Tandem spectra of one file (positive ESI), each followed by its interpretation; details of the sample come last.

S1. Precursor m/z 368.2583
strong (>30%): 88.0762 [C4H10NO+] 291.2104 [C22H27+ loss of C2H7NO2] 223.1481 [C17H19+] 183.1165 [C14H15+] 221.1325 [C17H17+] 235.1483 [C18H19+]
medium (5-30%): 197.1324 [C15H17+] 171.1166 [C13H15+] 121.1014 [C9H13+] 209.1324 [C16H17+] 119.0857 [C9H11+] 107.0859 [C8H11+] 195.1167 [C15H15+] 106.0865 [C4H12NO2+] 307.2622 249.1635 [C19H21+] 169.1010 [C13H13+] 157.1012 [C12H13+] 95.0859 [C7H11+] 207.1168 [C16H15+] 81.0705 [C6H9+] 211.1484 [C16H19+]
-> Level 4: C24H34NO2+. Retention time: 374 s.

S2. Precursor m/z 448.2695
strong (>30%): 182.0811 [C9H12NO3+] 334.1646 [C18H24NO5+] 346.2010 [C20H28NO4+] 430.2586 [C25H36NO5+ loss of H2O]
medium (5-30%): 306.1697 [C17H24NO4+] 222.1124 [C12H16NO3+] 448.2676 [C25H38NO6+ (precursor)] 208.0967 [C11H14NO3+] 412.2479 [C25H34NO4+ loss of 2 H2O] 290.1744 [C17H24NO3+] 288.1592 [C17H22NO3+] 260.1280 [C15H18NO3+] 236.1279 [C13H18NO3+] 168.0654 [C8H10NO3+] 183.0889 95.0860 [C7H11+] 238.1434 [C13H20NO3+]
weak (<5%): 364.2123 [C20H30NO5+ loss of C5H8O] 109.0651 [C7H9O+] 316.1541 [C18H22NO4+] 234.1122 [C13H16NO3+] 221.1040
-> Ion C25H38NO6+, likely [M+H]+ of C25H37NO6; structure open. Estimated probability 0.83. Retention time: 362 s.

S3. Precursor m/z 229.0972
strong (>30%): 229.0968 [C13H13N2O2+ (precursor)] 197.0708 [C12H9N2O+ loss of CH4O] 170.0836 [C11H10N2+•]
medium (5-30%): 214.0734 [C12H10N2O2+•] 169.0758 [C11H9N2+ loss of C2H4O2]
weak (<5%): 188.0705 [C11H10NO2+ loss of C2H3N] 142.0650
-> The ion is C13H13N2O2+. Estimated probability 0.94. Retention time: 373 s.

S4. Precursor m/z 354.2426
strong (>30%): 277.1949 [C21H25+ loss of C2H7NO2] 107.0858 [C8H11+] 221.1324 [C17H17+] 209.1324 [C16H17+] 197.1324 [C15H17+] 171.1168 [C13H15+] 235.1481 [C18H19+] 195.1168 [C15H15+] 183.1169 [C14H15+] 223.1480 [C17H19+]
medium (5-30%): 157.1012 [C12H13+] 207.1168 [C16H15+] 119.0857 [C9H11+] 169.1011 [C13H13+] 79.0548 [C6H7+] 124.1123 [C8H14N+] 142.1227 [C8H16NO+] 184.1333 [C10H18NO2+] 193.1013 [C15H13+] 166.1226 [C10H16NO+] 156.1029 [C8H14NO2+] 143.0855 [C11H11+]
-> The ion is C23H32NO2+. Estimated probability 1.00. Retention time: 367 s.

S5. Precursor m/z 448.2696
strong (>30%): 182.0811 [C9H12NO3+] 430.2587 [C25H36NO5+ loss of H2O] 334.1646 [C18H24NO5+]
medium (5-30%): 306.1696 [C17H24NO4+] 412.2480 [C25H34NO4+ loss of 2 H2O] 448.2692 [C25H38NO6+ (precursor)] 109.1015 [C8H13+] 238.1072 [C12H16NO4+] 236.1279 [C13H18NO3+] 196.0968 [C10H14NO3+] 183.0890 [C9H13NO3+•] 248.1279 [C14H18NO3+] 208.0967 [C11H14NO3+] 168.0654 [C8H10NO3+] 125.0962 [C8H13O+] 206.0811 [C11H12NO3+] 413.3046 221.1044 264.1231 [C14H18NO4+] 107.0858 [C8H11+] 344.2218 [C21H30NO3+] 222.1120 [C12H16NO3+]
-> The ion is C25H38NO6+. This ion alone may not settle the call. Estimated probability 0.91. Retention time: 376 s.

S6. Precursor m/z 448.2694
strong (>30%): 238.1072 [C12H16NO4+] 430.2585 [C25H36NO5+ loss of H2O] 182.0811 [C9H12NO3+] 196.0967 [C10H14NO3+]
medium (5-30%): 221.1045 [C12H15NO3+•] 334.1645 [C18H24NO5+] 206.0811 [C11H12NO3+] 448.2689 [C25H38NO6+ (precursor)] 306.1696 [C17H24NO4+] 412.2477 [C25H34NO4+ loss of 2 H2O] 109.1014 [C8H13+] 346.2012 [C20H28NO4+] 236.1279 [C13H18NO3+] 183.0889 248.1276 [C14H18NO3+] 125.0961 [C8H13O+] 288.1589 [C17H22NO3+]
weak (<5%): 316.1540 [C18H22NO4+] 222.1122 [C12H16NO3+] 168.0655 [C8H10NO3+] 208.0966 107.0857
-> Ion formula probably C25H38NO6+. This ion alone may not settle the call. Estimated probability 0.87. Retention time: 371 s.

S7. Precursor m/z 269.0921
strong (>30%): 227.0812 [C13H11N2O2+ loss of C2H2O] 255.0760 [C14H11N2O3+ loss of CH2]
medium (5-30%): 269.0916 [C15H13N2O3+ (precursor)] 181.0758 [C12H9N2+ loss of C3H4O3]
weak (<5%): 209.0703
-> Ion C15H13N2O3+, likely [M+H]+ of C15H12N2O3; structure open. Class: Harmala alkaloids. Estimated probability 1.00. Retention time: 370 s.
Structure candidates for C15H12N2O3 [M+H]+, most likely first: 25% COC(=O)c1cc2c([nH]c3ccccc32)c(C(C)=O)n1 | 5% COC(=O)c1cc2c([nH]c3ccccc32)c(C=CO)n1 (in silico) | 5% COC(=O)c1nc(C=O)c2[nH]c3ccccc3c2c1C | 65% other

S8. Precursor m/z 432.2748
strong (>30%): 432.2743 [C25H38NO5+ (precursor)] 182.0811 [C9H12NO3+] 414.2637 [C25H36NO4+ loss of H2O]
medium (5-30%): 374.2325 [C22H32NO4+ loss of C3H6O] 208.0967 [C11H14NO3+] 183.0890 [C9H13NO3+•] 168.0654 [C8H10NO3+] 396.2534 [C25H34NO3+ loss of 2 H2O] 290.1747 [C17H24NO3+] 222.1124 [C12H16NO3+] 119.0857 [C9H11+] 159.1168 [C12H15+]
weak (<5%): 107.0858 [C8H11+] 224.1280 [C12H18NO3+] 135.1168 [C10H15+] 95.0860 [C7H11+] 121.1014 [C9H13+] 356.2217 [C22H30NO3+ loss of C3H8O2] 236.1278 [C13H18NO3+] 262.1437 [C15H20NO3+] 250.1437 [C14H20NO3+] 196.0966 [C10H14NO3+]
-> Ion C25H38NO5+, likely [M+H]+ of C25H37NO5; structure open. Estimated probability 0.89. Retention time: 382 s.

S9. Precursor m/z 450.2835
strong (>30%): 182.0811 [C9H12NO3+] 432.2740 [C25H38NO5+ loss of H2O] 266.1384 [C14H20NO4+]
medium (5-30%): 290.1747 [C17H24NO3+] 414.2627 [C25H36NO4+ loss of 2 H2O] 330.2061 [C20H28NO3+] 318.1697 [C18H24NO4+] 236.1279 [C13H18NO3+] 85.0653 [C5H9O+] 238.1436 [C13H20NO3+] 222.1123 [C12H16NO3+] 348.2166 [C20H30NO4+] 95.0859 [C7H11+] 208.0968 [C11H14NO3+] 183.0889 135.1168 [C10H15+] 168.0654 [C8H10NO3+] 450.2823 [C25H40NO6+ (precursor)] 336.1797 [C18H26NO5+] 221.1044 414.3032 107.0858 [C8H11+]
-> Ion C25H40NO6+, likely [M+H]+ of C25H39NO6; structure open. Class: Prenol lipids. Estimated probability 0.98. Retention time: 367 s.

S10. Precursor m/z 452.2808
strong (>30%): 119.0857 [C9H11+] 452.2831 [C28H38NO4+ (precursor)] 105.0702 [C8H9+] 91.0547 [C7H7+] 131.0856 [C10H11+] 147.0804 [C10H11O+] 143.0854 [C11H11+] 145.1011 [C11H13+] 107.0495 [C7H7O+] 84.0813 [C5H10N+] 93.0703 [C7H9+] 157.1011 [C12H13+] 79.0548 [C6H7+] 107.0858 [C8H11+] 133.1012 [C10H13+] 81.0704 [C6H9+] 434.2741 171.1167 [C13H15+] 169.1010 [C13H13+] 117.0701 [C9H9+] 181.1011 [C14H13+] 173.1323 [C13H17+]
-> Ion C28H38NO4+, likely [M+H]+ of C28H37NO4; structure open. Estimated probability 0.92. Retention time: 375 s.

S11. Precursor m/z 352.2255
strong (>30%): 275.1791 [C21H23+ loss of C2H7NO2] 169.1011 [C13H13+] 197.1322 [C15H17+]
medium (5-30%): 221.1324 [C17H17+] 233.1325 [C18H17+] 237.1636 [C18H21+] 260.1555 [C20H20+•] 123.0805 [C8H11O+] 112.0760 [C6H10NO+] 247.1478 [C19H19+] 119.0857 [C9H11+] 183.1168 [C14H15+] 281.2259 [C21H29+ loss of C2HNO2] 157.1011 [C12H13+] 95.0860 [C7H11+] 352.2266 [C23H30NO2+ (precursor)] 219.1164 [C17H15+] 149.1071 334.2157 [C23H28NO+ loss of H2O] 246.1399 [C19H18+•] 195.1166 [C15H15+] 207.1168 [C16H15+]
-> The ion is C23H30NO2+. Estimated probability 0.99. Retention time: 380 s.

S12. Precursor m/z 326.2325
strong (>30%): 161.1324 [C12H17+] 119.0857 [C9H11+] 97.0288 [C5H5O2+] 135.1168 [C10H15+] 109.1015 [C8H13+] 133.1012 [C10H13+] 115.0392 [C5H7O3+] 175.1481 [C13H19+] 171.1167 [C13H15+] 291.1953 [C18H27O3+ loss of H2O + NH3]
medium (5-30%): 157.1012 [C12H13+] 107.0859 [C8H11+] 273.1847 [C18H25O2+ loss of 2 H2O + NH3] 121.1013 [C9H13+] 147.1168 [C11H15+] 95.0859 [C7H11+] 105.0702 [C8H9+] 159.1168 [C12H15+] 173.1324 [C13H17+] 213.1635 [C16H21+] 95.0496 [C6H7O+] 165.0909 [C10H13O2+]
-> Ion C18H32NO4+, likely [M+NH4]+ of C18H28O4; structure open. Estimated probability 0.96. Retention time: 367 s.

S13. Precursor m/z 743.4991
strong (>30%): 277.1948 [C21H25+] 221.1323 [C17H17+] 107.0858 [C8H11+] 209.1323 [C16H17+]
medium (5-30%): 197.1324 [C15H17+] 184.1331 [C10H18NO2+] 235.1479 [C18H19+] 171.1167 [C13H15+] 223.1480 [C17H19+] 195.1167 [C15H15+] 183.1167 [C14H15+] 157.1011 [C12H13+] 119.0857 [C9H11+] 207.1168 [C16H15+] 354.2424 [C23H32NO2+] 336.2317 [C23H30NO+] 156.1024 [C8H14NO2+] 169.1010 [C13H13+] 142.1225 [C8H16NO+] 166.1225 [C10H16NO+] 124.1122 [C8H14N+] 79.0548 [C6H7+]
-> The ion is C46H67N2O6+. Estimated probability 0.95. Retention time: 364 s.
Structure candidates for C23H33NO3 [2M+H]+, most likely first: 19% CC(=O)NCC(O)CCCC=C(C)C=C(C)c1ccc(C)cc1C=CCO | 81% other

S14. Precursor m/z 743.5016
strong (>30%): 277.1949 [C21H25+] 107.0859 [C8H11+] 221.1324 [C17H17+] 209.1325 [C16H17+] 197.1324 [C15H17+]
medium (5-30%): 171.1168 [C13H15+] 184.1333 [C10H18NO2+] 223.1480 [C17H19+] 235.1482 [C18H19+] 195.1168 [C15H15+] 183.1169 [C14H15+] 119.0857 [C9H11+] 354.2430 [C23H32NO2+] 157.1012 [C12H13+] 336.2320 [C23H30NO+] 156.1023 [C8H14NO2+] 207.1168 [C16H15+] 169.1012 [C13H13+] 142.1226 [C8H16NO+] 166.1223 [C10H16NO+] 124.1123 [C8H14N+] 294.2214 [C21H28N+]
-> The ion is C46H67N2O6+. Estimated probability 0.95. Retention time: 367 s.
Structure candidates for C23H33NO3 [2M+H]+, most likely first: 19% CC(=O)NCC(O)CCCC=C(C)C=C(C)c1ccc(C)cc1C=CCO | 81% other

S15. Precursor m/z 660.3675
strong (>30%): 398.2689 [C25H36NO3+] 182.0813 [C9H12NO3+] 660.3648 [C38H50N3O7+ (precursor)] 245.0920 [C13H13N2O3+]
medium (5-30%): 185.0710 [C11H9N2O+] 119.0857 [C9H11+] 161.1323 [C12H17+] 642.3528 [C38H48N3O6+ loss of H2O] 215.1796 [C16H23+] 416.2796 [C25H38NO4+] 208.0974 [C11H14NO3+] 217.0970 [C12H13N2O2+] 236.1276 [C13H18NO3+] 224.1281 [C12H18NO3+] 103.0758 [C5H11O2+] 184.0972 [C9H14NO3+] 133.1013 [C10H13+] 159.1166 [C12H15+] 121.1012 [C9H13+] 290.1762 [C17H24NO3+] 95.0860 [C7H11+] 183.0886
-> Ion C38H50N3O7+, likely [M+H]+ of C38H49N3O7; structure open. Class: Prenol lipids. Estimated probability 0.94. Retention time: 365 s.

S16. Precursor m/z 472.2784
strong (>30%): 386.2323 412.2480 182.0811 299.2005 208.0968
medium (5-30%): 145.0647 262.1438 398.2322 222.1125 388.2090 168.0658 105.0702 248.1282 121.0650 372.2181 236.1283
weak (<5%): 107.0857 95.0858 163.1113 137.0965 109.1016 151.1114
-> Not annotated. Retention time: 381 s.

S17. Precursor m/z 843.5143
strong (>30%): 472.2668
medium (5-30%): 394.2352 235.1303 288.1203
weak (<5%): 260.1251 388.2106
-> Unknown. Retention time: 365 s.

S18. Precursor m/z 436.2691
strong (>30%): 182.0812 [C9H12NO3+] 418.2588 [C24H36NO5+ loss of H2O]
medium (5-30%): 400.2481 [C24H34NO4+ loss of 2 H2O] 322.1648 [C17H24NO5+] 276.1594 [C16H22NO3+] 304.1544 [C17H22NO4+] 208.0969 [C11H14NO3+] 168.0655 [C8H10NO3+] 95.0860 [C7H11+] 334.2010 [C19H28NO4+] 183.0891 [C9H13NO3+•] 316.1904 [C19H26NO3+] 196.0968 [C10H14NO3+] 149.0234 [C8H5O3+] 97.1017 [C7H13+] 222.1125 [C12H16NO3+] 236.1279 [C13H18NO3+] 292.1544 [C16H22NO4+]
weak (<5%): 224.1279 [C12H18NO3+] 85.0653 [C5H9O+] 382.2369 [C24H32NO3+ loss of 3 H2O] 107.0860 [C8H11+]
-> Ion C24H38NO6+, likely [M+H]+ of C24H37NO6; structure open. Class: Prenol lipids. Estimated probability 0.94. Retention time: 368 s.

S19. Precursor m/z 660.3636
strong (>30%): 398.2688 [C25H36NO3+] 182.0812 [C9H12NO3+] 660.3627 [C38H50N3O7+ (precursor)] 245.0921 [C13H13N2O3+]
medium (5-30%): 185.0712 [C11H9N2O+] 161.1324 [C12H17+] 119.0859 [C9H11+] 642.3533 [C38H48N3O6+ loss of H2O] 215.1799 [C16H23+] 103.0757 [C5H11O2+] 159.1168 [C12H15+] 224.1279 [C12H18NO3+] 133.1012 [C10H13+] 95.0859 [C7H11+] 183.0889 416.2782 217.0972 [C12H13N2O2+] 173.1324 [C13H17+] 236.1282 [C13H18NO3+] 107.0858 [C8H11+] 290.1765 [C17H24NO3+] 105.0702 [C8H9+]
-> Ion C38H50N3O7+, likely [M+H]+ of C38H49N3O7; structure open. Class: Prenol lipids. Estimated probability 0.94. Retention time: 366 s.

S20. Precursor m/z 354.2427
strong (>30%): 277.1948 [C21H25+ loss of C2H7NO2] 107.0858 [C8H11+] 221.1323 [C17H17+] 209.1323 [C16H17+] 197.1324 [C15H17+] 223.1479 [C17H19+] 235.1479 [C18H19+] 195.1167 [C15H15+] 183.1167 [C14H15+] 171.1167 [C13H15+] 119.0856 [C9H11+]
medium (5-30%): 207.1167 [C16H15+] 169.1011 [C13H13+] 157.1011 [C12H13+] 79.0548 [C6H7+] 124.1121 [C8H14N+] 142.1226 [C8H16NO+] 184.1332 [C10H18NO2+] 193.1010 [C15H13+] 249.1636 [C19H21+] 208.1244 [C16H16+•] 166.1225 [C10H16NO+]
-> The ion is C23H32NO2+. Estimated probability 1.00. Retention time: 372 s.

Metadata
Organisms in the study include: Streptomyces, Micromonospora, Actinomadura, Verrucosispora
Instrument: Q Exactive
Preparation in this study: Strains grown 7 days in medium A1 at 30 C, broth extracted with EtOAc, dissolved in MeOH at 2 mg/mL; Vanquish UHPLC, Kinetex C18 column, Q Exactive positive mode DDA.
Study design: Marine actinomycete strains isolated from sediments were cultured under identical conditions and their ethyl acetate crude extracts profiled by untargeted LC-MS/MS. The study compares metabolite profiles across strains and genera to assess the influence of taxonomy.
Time: 7 days
Material: bacterial culture crude extract
Medium: medium A1
Extract: ethyl acetate
Method: Q Exactive, C18, positive mode
Strain: PTE-034
Data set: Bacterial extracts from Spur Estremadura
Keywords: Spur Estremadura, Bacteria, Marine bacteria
